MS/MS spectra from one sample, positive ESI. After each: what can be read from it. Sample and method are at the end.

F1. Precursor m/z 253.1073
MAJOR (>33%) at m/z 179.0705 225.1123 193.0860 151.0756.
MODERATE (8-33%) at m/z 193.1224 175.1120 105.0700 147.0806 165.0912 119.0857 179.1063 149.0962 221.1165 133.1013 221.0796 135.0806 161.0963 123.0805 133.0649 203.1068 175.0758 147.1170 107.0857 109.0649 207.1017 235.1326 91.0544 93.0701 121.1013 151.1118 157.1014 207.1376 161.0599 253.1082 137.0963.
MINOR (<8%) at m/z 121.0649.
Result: The ion is C13H17O5+. Confidence 1.00. Retention 8.0 min.
Fragment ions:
  91.0544: C7H7+
  93.0701: C7H9+
  105.0700: C8H9+
  107.0857: C8H11+
  109.0649: C7H9O+
  119.0857: C9H11+
  121.0649: C8H9O+
  121.1013: C9H13+
  123.0805: C8H11O+
  133.0649: C9H9O+
  133.1013: C10H13+
  135.0806: C9H11O+
  137.0963: C9H13O+
  147.0806: C10H11O+
  147.1170: C11H15+
  149.0962: C10H13O+
  151.0756: C9H11O2+
  151.1118: C10H15O+
  157.1014: C12H13+ (CH4O5 lost)
  161.0599: C10H9O2+ (C3H8O3 lost)
  161.0963: C11H13O+ (C2H4O4 lost)
  165.0912: C10H13O2+ (C3H4O3 lost)
  175.0758: C11H11O2+ (C2H6O3 lost)
  175.1120: C12H15O+ (CH2O4 lost)
  179.0705: C10H11O3+ (C3H6O2 lost)
  179.1063: C11H15O2+ (C2H2O3 lost)
  193.0860: C11H13O3+ (C2H4O2 lost)
  207.1017: C12H15O3+ (CH2O2 lost)
  225.1123: C12H17O4+ (CO lost)
  253.1082: C13H17O5+ (precursor)

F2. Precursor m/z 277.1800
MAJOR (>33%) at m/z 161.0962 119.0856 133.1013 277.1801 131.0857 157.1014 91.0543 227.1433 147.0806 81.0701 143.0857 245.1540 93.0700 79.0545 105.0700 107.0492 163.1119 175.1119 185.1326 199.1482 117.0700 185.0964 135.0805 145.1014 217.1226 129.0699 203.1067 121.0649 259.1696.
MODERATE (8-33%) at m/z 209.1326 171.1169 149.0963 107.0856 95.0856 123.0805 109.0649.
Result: The ion is C17H25O3+. Confidence 1.00. Retention 8.1 min.
Fragment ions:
  79.0545: C6H7+
  81.0701: C6H9+
  91.0543: C7H7+
  93.0700: C7H9+
  95.0856: C7H11+
  105.0700: C8H9+
  107.0492: C7H7O+
  107.0856: C8H11+
  109.0649: C7H9O+
  117.0700: C9H9+
  119.0856: C9H11+
  121.0649: C8H9O+
  123.0805: C8H11O+
  129.0699: C10H9+
  131.0857: C10H11+
  133.1013: C10H13+
  135.0805: C9H11O+
  143.0857: C11H11+
  145.1014: C11H13+
  147.0806: C10H11O+
  149.0963: C10H13O+
  157.1014: C12H13+
  161.0962: C11H13O+
  163.1119: C11H15O+
  171.1169: C13H15+
  175.1119: C12H15O+
  185.1326: C14H17+ (C3H8O3 lost)
  199.1482: C15H19+ (C2H6O3 lost)
  203.1067: C13H15O2+ (C4H10O lost)
  209.1326: C16H17+ (CH8O3 lost)
  217.1226: C14H17O2+ (C3H8O lost)
  227.1433: C16H19O+ (CH6O2 lost)
  245.1540: C16H21O2+ (CH4O lost)
  259.1696: C17H23O2+ (H2O lost)
  277.1801: C17H25O3+ (precursor)

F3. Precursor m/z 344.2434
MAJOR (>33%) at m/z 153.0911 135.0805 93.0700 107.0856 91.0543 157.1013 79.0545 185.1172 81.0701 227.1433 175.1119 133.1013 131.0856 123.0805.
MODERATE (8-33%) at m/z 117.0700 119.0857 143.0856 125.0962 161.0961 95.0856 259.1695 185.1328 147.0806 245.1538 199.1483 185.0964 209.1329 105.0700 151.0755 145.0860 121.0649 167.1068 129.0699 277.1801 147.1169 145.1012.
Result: The ion is C18H34NO5+. Confidence 0.97. Retention 8.1 min.
Fragment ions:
  79.0545: C6H7+
  81.0701: C6H9+
  91.0543: C7H7+
  93.0700: C7H9+
  95.0856: C7H11+
  105.0700: C8H9+
  107.0856: C8H11+
  117.0700: C9H9+
  119.0857: C9H11+
  121.0649: C8H9O+
  123.0805: C8H11O+
  125.0962: C8H13O+
  129.0699: C10H9+
  131.0856: C10H11+
  133.1013: C10H13+
  135.0805: C9H11O+
  143.0856: C11H11+
  145.0860: C7H13O3+
  145.1012: C11H13+
  147.0806: C10H11O+
  147.1169: C11H15+
  151.0755: C9H11O2+
  153.0911: C9H13O2+
  157.1013: C12H13+
  161.0961: C11H13O+
  167.1068: C10H15O2+
  175.1119: C12H15O+
  185.0964: C13H13O+
  185.1172: C10H17O3+
  185.1328: C14H17+
  199.1483: C15H19+
  227.1433: C16H19O+
  245.1538: C16H21O2+ (C2H13NO3 lost)
  259.1695: C17H23O2+ (CH11NO3 lost)
  277.1801: C17H25O3+ (CH9NO2 lost)

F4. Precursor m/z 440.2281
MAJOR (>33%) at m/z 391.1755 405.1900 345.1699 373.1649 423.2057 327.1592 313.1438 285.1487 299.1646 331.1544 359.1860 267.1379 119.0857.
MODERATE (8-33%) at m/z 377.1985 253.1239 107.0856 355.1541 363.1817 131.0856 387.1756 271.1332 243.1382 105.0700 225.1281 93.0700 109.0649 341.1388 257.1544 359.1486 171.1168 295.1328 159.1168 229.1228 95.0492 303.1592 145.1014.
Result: Likely formula C22H30O8 ([M+NH4]+, ion C22H34NO8+). Confidence 0.90. Retention 8.1 min.
Fragment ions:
  93.0700: C7H9+
  95.0492: C6H7O+
  105.0700: C8H9+
  107.0856: C8H11+
  109.0649: C7H9O+
  119.0857: C9H11+
  131.0856: C10H11+
  145.1014: C11H13+
  159.1168: C12H15+
  171.1168: C13H15+
  225.1281: C16H17O+
  229.1228: C15H17O2+
  243.1382: C16H19O2+
  257.1544: C17H21O2+
  295.1328: C19H19O3+
  299.1646: C19H23O3+
  303.1592: C18H23O4+
  313.1438: C19H21O4+
  327.1592: C20H23O4+
  331.1544: C19H23O5+
  341.1388: C20H21O5+ (C2H13NO3 lost)
  345.1699: C20H25O5+ (C2H9NO3 lost)
  355.1541: C21H23O5+ (CH11NO3 lost)
  359.1486: C20H23O6+ (C2H11NO2 lost)
  359.1860: C21H27O5+ (CH7NO3 lost)
  373.1649: C21H25O6+ (CH9NO2 lost)
  391.1755: C21H27O7+ (CH7NO lost)
  405.1900: C22H29O7+ (H2O + NH3 lost)

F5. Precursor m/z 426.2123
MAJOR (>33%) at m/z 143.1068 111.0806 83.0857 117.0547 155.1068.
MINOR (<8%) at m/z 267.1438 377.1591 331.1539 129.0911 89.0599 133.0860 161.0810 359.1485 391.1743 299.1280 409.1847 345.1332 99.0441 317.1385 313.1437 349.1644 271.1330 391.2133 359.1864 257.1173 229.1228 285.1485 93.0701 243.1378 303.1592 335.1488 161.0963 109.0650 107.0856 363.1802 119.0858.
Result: Likely formula C21H28O8 ([M+NH4]+, ion C21H32NO8+). Confidence 0.86. Retention 8.1 min.
Fragment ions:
  83.0857: C6H11+
  89.0599: C4H9O2+
  111.0806: C7H11O+
  117.0547: C5H9O3+
  129.0911: C7H13O2+
  133.0860: C6H13O3+
  143.1068: C8H15O2+
  155.1068: C9H15O2+
  267.1438: C11H23O7+
  331.1539: C19H23O5+ (C2H9NO3 lost)
  377.1591: C20H25O7+ (CH7NO lost)

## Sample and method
Source given for the study: Ocean Environmental Samples
MS platform: Q Exactive
Study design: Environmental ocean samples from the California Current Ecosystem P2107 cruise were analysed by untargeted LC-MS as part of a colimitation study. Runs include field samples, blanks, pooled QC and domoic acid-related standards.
This injection: method: Q Exactive
Study: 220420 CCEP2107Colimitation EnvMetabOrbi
